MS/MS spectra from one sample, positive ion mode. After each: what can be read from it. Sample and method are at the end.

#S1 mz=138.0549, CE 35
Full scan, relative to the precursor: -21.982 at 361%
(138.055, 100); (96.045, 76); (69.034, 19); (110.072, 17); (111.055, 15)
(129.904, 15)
The ion is C7H8NO2+. Estimated probability 0.94. RT = 8.3 min.
Peak assignments: m/z 69.034 C4H5O+ (C3H3NO lost) | m/z 96.045 C5H6NO+ (C2H2O lost) | m/z 138.055 C7H8NO2+ (precursor)

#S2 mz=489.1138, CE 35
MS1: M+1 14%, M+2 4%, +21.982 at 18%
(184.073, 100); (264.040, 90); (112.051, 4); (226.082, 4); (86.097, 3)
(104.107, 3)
Level 2: Citicoline | C14H26N4O11P2 | [M+H]+ | C[N+](C)(C)CCOP(=O)([O-])OP(=O)(O)OCC1OC(n2ccc(N)nc2=O)C(O)C1O. RT = 8.4 min.
Peak assignments: m/z 86.097 C5H12N+ | m/z 104.107 C5H14NO+ choline | m/z 112.051 C4H6N3O+ | m/z 184.073 C5H15NO4P+ phosphocholine head group | m/z 226.082 C9H12N3O4+

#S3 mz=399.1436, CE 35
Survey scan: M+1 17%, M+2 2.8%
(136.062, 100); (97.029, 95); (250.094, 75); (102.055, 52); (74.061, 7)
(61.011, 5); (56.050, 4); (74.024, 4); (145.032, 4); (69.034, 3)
Putatively S-adenosyl-L-methionine (C15H22N6O5S, [M+H]+): C[S+](CCC(N)C(=O)[O-])CC1OC(n2cnc3c(N)ncnc32)C(O)C1O. Belongs to 5-deoxyribonucleosides. RT = 8.5 min.
Peak assignments: m/z 56.050 C3H6N+ | m/z 61.011 C2H5S+ | m/z 69.034 C4H5O+ | m/z 74.024 C2H4NO2+ | m/z 74.061 C3H8NO+ | m/z 97.029 C5H5O2+ | m/z 102.055 C4H8NO2+ | m/z 136.062 C5H6N5+ protonated adenine | m/z 145.032 C6H9O2S+ | m/z 250.094 C10H12N5O3+

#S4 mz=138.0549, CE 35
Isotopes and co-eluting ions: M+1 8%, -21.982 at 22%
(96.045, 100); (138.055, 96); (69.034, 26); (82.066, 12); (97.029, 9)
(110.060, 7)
The ion is C7H8NO2+. Estimated probability 1.00. RT = 8.6 min.
Peak assignments: m/z 69.034 C4H5O+ (C3H3NO lost) | m/z 82.066 C5H8N+ (C2O2 lost) | m/z 96.045 C5H6NO+ (C2H2O lost) | m/z 97.029 C5H5O2+ (C2H3N lost) | m/z 110.060 C6H8NO+ (CO lost) | m/z 138.055 C7H8NO2+ (precursor)

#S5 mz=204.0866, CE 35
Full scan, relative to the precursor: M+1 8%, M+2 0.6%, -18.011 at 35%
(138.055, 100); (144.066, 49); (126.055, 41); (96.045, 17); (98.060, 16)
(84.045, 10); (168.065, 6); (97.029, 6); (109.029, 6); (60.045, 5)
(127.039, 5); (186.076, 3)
[M+H-H2O]+, C8H15NO6, CC(O)=NC1C(O)OC(CO)C(O)C1O, N-acetylglucosamine [level 2] Ambiguous: N-Acetyl-D-Mannosamine (CC(=O)NC(C=O)C(O)C(O)C(O)CO) fits too. Class: Organic oxygen compounds / Organooxygen compounds. RT = 8.8 min.
Peak assignments: m/z 84.045 C4H6NO+ | m/z 96.045 C5H6NO+ | m/z 97.029 C5H5O2+ | m/z 98.060 C5H8NO+ | m/z 109.029 C6H5O2+ (C2H9NO3 lost) | m/z 126.055 C6H8NO2+ (C2H6O3 lost) | m/z 127.039 C6H7O3+ (C2H7NO2 lost) | m/z 138.055 C7H8NO2+ (CH6O3 lost) | m/z 144.066 C6H10NO3+ (C2H4O2 lost) | m/z 168.065 C8H10NO3+ (2 H2O lost) | m/z 186.076 C8H12NO4+ (H2O lost)

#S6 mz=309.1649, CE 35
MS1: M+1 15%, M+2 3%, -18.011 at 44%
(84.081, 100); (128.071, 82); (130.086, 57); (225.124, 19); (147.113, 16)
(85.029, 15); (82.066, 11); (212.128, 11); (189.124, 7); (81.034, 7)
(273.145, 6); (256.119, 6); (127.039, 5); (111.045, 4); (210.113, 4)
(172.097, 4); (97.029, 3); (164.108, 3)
[M+H]+ of C12H24N2O7. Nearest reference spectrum fructosyl-lysine, NC(CCCCNCC(=O)C(O)C(O)C(O)CO)C(=O)O; the fit is partial, so an isomer is as likely. RT = 8.9 min.
Peak assignments: m/z 81.034 C5H5O+ | m/z 82.066 C5H8N+ | m/z 84.081 C5H10N+ | m/z 85.029 C4H5O2+ | m/z 97.029 C5H5O2+ | m/z 111.045 C6H7O2+ | m/z 127.039 C6H7O3+ | m/z 128.071 C6H10NO2+ | m/z 130.086 C6H12NO2+ | m/z 147.113 C6H15N2O2+ | m/z 164.108 C10H14NO+ | m/z 210.113 C11H16NO3+ (CH9NO4 lost) | m/z 212.128 C11H18NO3+ (CH7NO4 lost) | m/z 225.124 C11H17N2O3+ (CH8O4 lost) | m/z 273.145 C12H21N2O5+ (2 H2O lost)

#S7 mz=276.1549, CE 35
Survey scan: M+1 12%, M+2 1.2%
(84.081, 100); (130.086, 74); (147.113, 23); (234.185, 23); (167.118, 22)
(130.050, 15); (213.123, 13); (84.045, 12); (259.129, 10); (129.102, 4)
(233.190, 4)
[M+H]+ of C11H21N3O5; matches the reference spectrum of NC(CCCCNC(=O)CCC(N)C(=O)O)C(=O)O. A positional isomer or stereoisomer could give the same spectrum. RT = 9.1 min.
Peak assignments: m/z 84.045 C4H6NO+ | m/z 84.081 C5H10N+ | m/z 129.102 C6H13N2O+ | m/z 130.050 C5H8NO3+ | m/z 130.086 C6H12NO2+ | m/z 147.113 C6H15N2O2+ | m/z 167.118 C9H15N2O+ | m/z 213.123 C10H17N2O3+ (CH5NO2 lost) | m/z 259.129 C11H19N2O5+ (NH3 lost)

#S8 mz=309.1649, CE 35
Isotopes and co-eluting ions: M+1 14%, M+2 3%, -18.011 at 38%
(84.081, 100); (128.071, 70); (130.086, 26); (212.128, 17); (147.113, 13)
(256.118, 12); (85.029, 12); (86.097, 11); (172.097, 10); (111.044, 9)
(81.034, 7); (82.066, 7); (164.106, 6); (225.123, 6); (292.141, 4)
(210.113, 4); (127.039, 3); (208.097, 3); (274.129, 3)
C12H24N2O7, [M+H]+: fructosyl-lysine or an isomer (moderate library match). NC(CCCCNCC(=O)C(O)C(O)C(O)CO)C(=O)O. (Organic acids and derivatives / Carboxylic acids and derivatives). RT = 9.4 min.
Peak assignments: m/z 81.034 C5H5O+ | m/z 82.066 C5H8N+ | m/z 84.081 C5H10N+ | m/z 85.029 C4H5O2+ | m/z 86.097 C5H12N+ | m/z 111.044 C6H7O2+ | m/z 127.039 C6H7O3+ | m/z 128.071 C6H10NO2+ | m/z 130.086 C6H12NO2+ | m/z 147.113 C6H15N2O2+ | m/z 164.106 C10H14NO+ | m/z 208.097 C11H14NO3+ | m/z 210.113 C11H16NO3+ (CH9NO4 lost) | m/z 212.128 C11H18NO3+ (CH7NO4 lost) | m/z 225.123 C11H17N2O3+ (CH8O4 lost)

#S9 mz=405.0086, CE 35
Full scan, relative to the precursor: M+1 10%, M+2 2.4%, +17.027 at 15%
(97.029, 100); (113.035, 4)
Uridine 5'-diphosphate, O=c1ccn(C2OC(COP(=O)(O)OP(=O)(O)O)C(O)C2O)c(=O)[nH]1 or a close isomer (C9H14N2O12P2, [M+H]+). Class: Pyrimidine nucleotides. Estimated probability 0.96. RT = 9.6 min.
Peak assignments: m/z 97.029 C5H5O2+ | m/z 113.035 C4H5N2O2+

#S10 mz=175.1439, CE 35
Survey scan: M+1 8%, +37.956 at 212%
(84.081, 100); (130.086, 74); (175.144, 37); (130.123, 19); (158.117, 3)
Ion C8H19N2O2+, likely [M+H]+ of C8H18N2O2; structure open. Class: Carboxylic acids and derivatives. Estimated probability 0.81. RT = 9.7 min.
Chance of each structure for C8H18N2O2 [M+H]+: 0.38 N6,N6-Dimethyllysine, CN(C)CCCCC(N)C(=O)O | 0.05 2-amino-6-(ethylamino)hexanoic acid, CCNCCCCC(N)C(=O)O | 0.57 other
Peak assignments: m/z 84.081 C5H10N+ (C3H9NO2 lost) | m/z 130.086 C6H12NO2+ (C2H7N lost) | m/z 130.123 C7H16NO+ (CH3NO lost) | m/z 175.144 C8H19N2O2+ (precursor)

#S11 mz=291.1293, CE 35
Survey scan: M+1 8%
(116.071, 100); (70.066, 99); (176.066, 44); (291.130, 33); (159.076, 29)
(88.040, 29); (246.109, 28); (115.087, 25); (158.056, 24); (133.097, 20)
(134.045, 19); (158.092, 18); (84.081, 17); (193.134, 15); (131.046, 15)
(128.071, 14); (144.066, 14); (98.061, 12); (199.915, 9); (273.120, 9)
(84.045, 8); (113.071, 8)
Argininosuccinic acid, N=C(NCCCC(N)C(=O)O)NC(CC(=O)O)C(=O)O or a close isomer (C10H18N4O6, [M+H]+). Class: Carboxylic acids and derivatives. Estimated probability 0.98. RT = 9.7 min.
Chance of each structure for C10H18N4O6 [M+H]+: 0.49 Argininosuccinic acid, N=C(NCCCC(N)C(=O)O)NC(CC(=O)O)C(=O)O | 0.51 other
Peak assignments: m/z 70.066 C4H8N+ | m/z 84.045 C4H6NO+ | m/z 84.081 C5H10N+ | m/z 88.040 C3H6NO2+ | m/z 98.061 C5H8NO+ | m/z 113.071 C5H9N2O+ | m/z 115.087 C5H11N2O+ | m/z 116.071 C5H10NO2+ | m/z 128.071 C6H10NO2+ | m/z 131.046 C4H7N2O3+ | m/z 133.097 C5H13N2O2+ | m/z 134.045 C4H8NO4+ | m/z 144.066 C6H10NO3+ | m/z 158.056 C5H8N3O3+ | m/z 158.092 C6H12N3O2+ | m/z 159.076 C6H11N2O3+ | m/z 176.066 C5H10N3O4+ | m/z 246.109 C9H16N3O5+ (CH3NO lost) | m/z 273.120 C10H17N4O5+ (H2O lost) | m/z 291.130 C10H19N4O6+ (precursor)

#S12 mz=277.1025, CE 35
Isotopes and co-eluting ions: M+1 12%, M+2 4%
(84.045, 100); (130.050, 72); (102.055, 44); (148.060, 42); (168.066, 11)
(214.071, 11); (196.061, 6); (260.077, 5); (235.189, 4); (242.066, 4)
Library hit: .gamma.-Glutamyl-L-glutamic Acid; C10H16N2O7; [M+H]+; NC(CCC(=O)NC(CCC(=O)O)C(=O)O)C(=O)O. RT = 10.0 min.
Peak assignments: m/z 84.045 C4H6NO+ | m/z 102.055 C4H8NO2+ | m/z 130.050 C5H8NO3+ | m/z 148.060 C5H10NO4+ | m/z 168.066 C8H10NO3+ | m/z 196.061 C9H10NO4+ (CH7NO3 lost) | m/z 214.071 C9H12NO5+ (CH5NO2 lost) | m/z 242.066 C10H12NO6+ (H2O + NH3 lost) | m/z 260.077 C10H14NO7+ (NH3 lost)

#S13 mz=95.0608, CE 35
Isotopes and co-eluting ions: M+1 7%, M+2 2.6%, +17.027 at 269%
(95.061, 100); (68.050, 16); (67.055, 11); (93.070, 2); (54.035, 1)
Ion C5H7N2+, likely [M+H]+ of C5H6N2; structure open. Estimated probability 0.93. RT = 10.1 min.
Chance of each structure for C5H6N2 [M+H]+: 0.37 2-methylpyrazine, Cc1cnccn1 | 0.63 other
Peak assignments: m/z 54.035 C3H4N+ (C2H3N lost) | m/z 68.050 C4H6N+ (HCN lost) | m/z 95.061 C5H7N2+ (precursor)

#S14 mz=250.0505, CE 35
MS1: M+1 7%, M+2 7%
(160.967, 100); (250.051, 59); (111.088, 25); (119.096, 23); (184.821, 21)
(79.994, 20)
The ion is C7H17KNO4S+. This ion alone may not settle the call. Estimated probability 0.98. RT = 10.3 min.
Peak assignments: m/z 160.967 C3H6KO3S+ (C4H11NO lost) | m/z 250.051 C7H17KNO4S+ (precursor)

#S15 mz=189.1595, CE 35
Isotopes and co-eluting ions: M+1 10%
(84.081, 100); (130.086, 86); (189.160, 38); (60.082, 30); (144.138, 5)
The ion is C9H21N2O2+. Class: Carboxylic acids and derivatives. Estimated probability 1.00. RT = 10.6 min.
Peak assignments: m/z 60.082 C3H10N+ | m/z 84.081 C5H10N+ | m/z 130.086 C6H12NO2+ (C3H9N lost) | m/z 144.138 C8H18NO+ (CH3NO lost) | m/z 189.160 C9H21N2O2+ (precursor)

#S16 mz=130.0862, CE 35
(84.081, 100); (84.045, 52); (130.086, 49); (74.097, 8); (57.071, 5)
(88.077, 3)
The ion is C6H12NO2+. Class: Carboxylic acids and derivatives. May be an in-source fragment. Estimated probability 1.00. RT = 10.6 min.
Peak assignments: m/z 57.071 C4H9+ (C2H3NO2 lost) | m/z 74.097 C4H12N+ (C2O2 lost) | m/z 84.045 C4H6NO+ (C2H6O lost) | m/z 84.081 C5H10N+ (CH2O2 lost) | m/z 130.086 C6H12NO2+ (precursor)

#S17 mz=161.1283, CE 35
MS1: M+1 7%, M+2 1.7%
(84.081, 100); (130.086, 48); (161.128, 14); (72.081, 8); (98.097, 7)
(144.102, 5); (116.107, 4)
Neutral formula C7H16N2O2 ([M+H]+); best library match N-Methyllysine, SMILES CNCCCCC(N)C(=O)O. Regioisomers cannot be ruled out by MS2. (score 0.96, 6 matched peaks). RT = 11.1 min.
Peak assignments: m/z 84.081 C5H10N+ (C2H7NO2 lost) | m/z 98.097 C6H12N+ (CH5NO2 lost) | m/z 116.107 C6H14NO+ (CH3NO lost) | m/z 130.086 C6H12NO2+ (CH5N lost) | m/z 144.102 C7H14NO2+ (NH3 lost) | m/z 161.128 C7H17N2O2+ (precursor)

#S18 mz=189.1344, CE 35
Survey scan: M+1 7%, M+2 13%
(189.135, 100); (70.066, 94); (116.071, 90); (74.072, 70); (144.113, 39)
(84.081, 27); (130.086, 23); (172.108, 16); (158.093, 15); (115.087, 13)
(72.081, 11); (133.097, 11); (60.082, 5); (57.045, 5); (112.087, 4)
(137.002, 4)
Putatively Targinine (C7H16N4O2, [M+H]+): CNC(=N)NCCCC(N)C(=O)O. Compound class: Organic acids and derivatives > Carboxylic acids and derivatives. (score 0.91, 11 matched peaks). RT = 11.1 min.
Peak assignments: m/z 57.045 C2H5N2+ | m/z 70.066 C4H8N+ | m/z 72.081 C4H10N+ | m/z 112.087 C5H10N3+ (C2H7NO2 lost) | m/z 115.087 C5H11N2O+ (C2H6N2O lost) | m/z 116.071 C5H10NO2+ (C2H7N3 lost) | m/z 133.097 C5H13N2O2+ (C2H4N2 lost) | m/z 144.113 C6H14N3O+ (CH3NO lost) | m/z 158.093 C6H12N3O2+ (CH5N lost) | m/z 172.108 C7H14N3O2+ (NH3 lost) | m/z 189.135 C7H17N4O2+ (precursor)

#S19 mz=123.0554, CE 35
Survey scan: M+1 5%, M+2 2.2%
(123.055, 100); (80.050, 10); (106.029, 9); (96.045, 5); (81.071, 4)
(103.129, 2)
The ion is C6H7N2O+. Estimated probability 1.00. RT = 11.3 min.
Peak assignments: m/z 80.050 C5H6N+ (HNCO lost) | m/z 96.045 C5H6NO+ (HCN lost) | m/z 106.029 C6H4NO+ (NH3 lost) | m/z 123.055 C6H7N2O+ (precursor)

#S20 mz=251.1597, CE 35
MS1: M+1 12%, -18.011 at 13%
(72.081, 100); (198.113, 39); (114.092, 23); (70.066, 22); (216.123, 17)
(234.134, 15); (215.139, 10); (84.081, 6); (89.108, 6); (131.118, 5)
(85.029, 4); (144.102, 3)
Ion C10H23N2O5+, likely [M+H]+ of C10H22N2O5; structure open. Class: Organooxygen compounds. Estimated probability 0.98. RT = 11.3 min.
Chance of each structure for C10H22N2O5 [M+H]+: 0.05 NCCCCNCC(=O)C(O)C(O)C(O)CO (in silico) | 0.04 NCCCCNC1C(O)OC(CO)C(O)C1O (in silico) | 0.04 NCCCCNCC1(O)OC(CO)C(O)C1O (in silico) | 0.03 NCCCCNC(C=O)C(O)C(O)C(O)CO (in silico) | 0.84 other
Peak assignments: m/z 70.066 C4H8N+ | m/z 72.081 C4H10N+ | m/z 84.081 C5H10N+ | m/z 85.029 C4H5O2+ | m/z 89.108 C4H13N2+ | m/z 114.092 C6H12NO+ | m/z 131.118 C6H15N2O+ | m/z 198.113 C10H16NO3+ (2 H2O + NH3 lost) | m/z 215.139 C10H19N2O3+ (2 H2O lost) | m/z 216.123 C10H18NO4+ (H2O + NH3 lost) | m/z 234.134 C10H20NO5+ (NH3 lost)

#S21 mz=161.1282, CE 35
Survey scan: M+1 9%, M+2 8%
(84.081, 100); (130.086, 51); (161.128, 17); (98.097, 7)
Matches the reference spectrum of N-Methyllysine. Formula C7H16N2O2, ion [M+H]+, structure C(CCC(N)C(=O)O)CNC. (Organic acids and derivatives > Carboxylic acids and derivatives). RT = 11.5 min.
Peak assignments: m/z 84.081 C5H10N+ (C2H7NO2 lost) | m/z 98.097 C6H12N+ (CH5NO2 lost) | m/z 130.086 C6H12NO2+ (CH5N lost) | m/z 161.128 C7H17N2O2+ (precursor)

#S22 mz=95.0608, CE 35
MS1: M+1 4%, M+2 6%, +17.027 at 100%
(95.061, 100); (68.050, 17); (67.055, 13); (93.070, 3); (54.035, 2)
Ion C5H7N2+, likely [M+H]+ of C5H6N2; structure open. Estimated probability 0.93. RT = 11.6 min.
Chance of each structure for C5H6N2 [M+H]+: 0.37 2-methylpyrazine, Cc1cnccn1 | 0.63 other
Peak assignments: m/z 54.035 C3H4N+ (C2H3N lost) | m/z 68.050 C4H6N+ (HCN lost) | m/z 95.061 C5H7N2+ (precursor)

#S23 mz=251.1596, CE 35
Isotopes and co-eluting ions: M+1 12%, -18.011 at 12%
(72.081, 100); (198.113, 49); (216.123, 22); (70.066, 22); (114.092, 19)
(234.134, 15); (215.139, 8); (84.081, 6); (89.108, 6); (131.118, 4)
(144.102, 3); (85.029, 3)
Ion C10H23N2O5+, likely [M+H]+ of C10H22N2O5; structure open. Class: Organooxygen compounds. Estimated probability 0.98. RT = 11.7 min.
Chance of each structure for C10H22N2O5 [M+H]+: 0.05 NCCCCNCC(=O)C(O)C(O)C(O)CO (in silico) | 0.04 NCCCCNC1C(O)OC(CO)C(O)C1O (in silico) | 0.04 NCCCCNCC1(O)OC(CO)C(O)C1O (in silico) | 0.03 NCCCCNC(C=O)C(O)C(O)C(O)CO (in silico) | 0.84 other
Peak assignments: m/z 70.066 C4H8N+ | m/z 72.081 C4H10N+ | m/z 84.081 C5H10N+ | m/z 89.108 C4H13N2+ | m/z 114.092 C6H12NO+ | m/z 131.118 C6H15N2O+ | m/z 198.113 C10H16NO3+ (2 H2O + NH3 lost) | m/z 215.139 C10H19N2O3+ (2 H2O lost) | m/z 216.123 C10H18NO4+ (H2O + NH3 lost) | m/z 234.134 C10H20NO5+ (NH3 lost)

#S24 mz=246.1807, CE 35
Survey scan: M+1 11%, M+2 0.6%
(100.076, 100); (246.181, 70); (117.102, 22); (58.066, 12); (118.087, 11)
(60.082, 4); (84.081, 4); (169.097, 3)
Ion C11H24N3O3+, likely [M]+ of C11H24N3O3; structure open. Class: Carboxylic acids and derivatives. Estimated probability 0.71. RT = 11.8 min.
Chance of each structure for C11H24N3O3 [M]+: 0.22 C[N+](C)(C)CC(=O)NCCCCC(N)C(=O)O | 0.12 C[N+](C)(C)CC(=O)NC(CCCCN)C(=O)O (in silico) | 0.66 other
Peak assignments: m/z 58.066 C3H8N+ | m/z 100.076 C5H10NO+ | m/z 117.102 C5H13N2O+ | m/z 118.087 C5H12NO2+ | m/z 246.181 C11H24N3O3+ (precursor)

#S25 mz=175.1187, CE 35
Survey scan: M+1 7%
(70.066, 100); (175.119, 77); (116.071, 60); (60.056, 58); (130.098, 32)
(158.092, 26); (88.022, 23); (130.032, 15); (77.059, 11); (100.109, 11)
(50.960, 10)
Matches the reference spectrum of Arginine. Formula C6H14N4O2, ion [M+H]+, structure NC(N)=NCCCC(N)C(=O)O. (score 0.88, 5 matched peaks). RT = 11.9 min.
Peak assignments: m/z 70.066 C4H8N+ | m/z 116.071 C5H10NO2+ (CH5N3 lost) | m/z 130.098 C5H12N3O+ (CH3NO lost) | m/z 158.092 C6H12N3O2+ (NH3 lost) | m/z 175.119 C6H15N4O2+ (precursor)

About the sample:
Sample origin: Mus musculus
MS platform: Thermo Q Exactive Orbitrap
Preparation in this study: Tissue homogenized in cold 80% methanol, dried, reconstituted in 50% acetonitrile; HILIC (ZIC-pHILIC) on Vanquish UHPLC with Q Exactive, polarity switching, 13C-glucose tracing.
Sample metadata: material: placenta; method: HILIC, polarity switching, 13C-glucose tracing; genotype: wild type; chromatography: HILIC; SeQuant ZIC-HILIC (150 x 2.1mm,5um)
Dataset: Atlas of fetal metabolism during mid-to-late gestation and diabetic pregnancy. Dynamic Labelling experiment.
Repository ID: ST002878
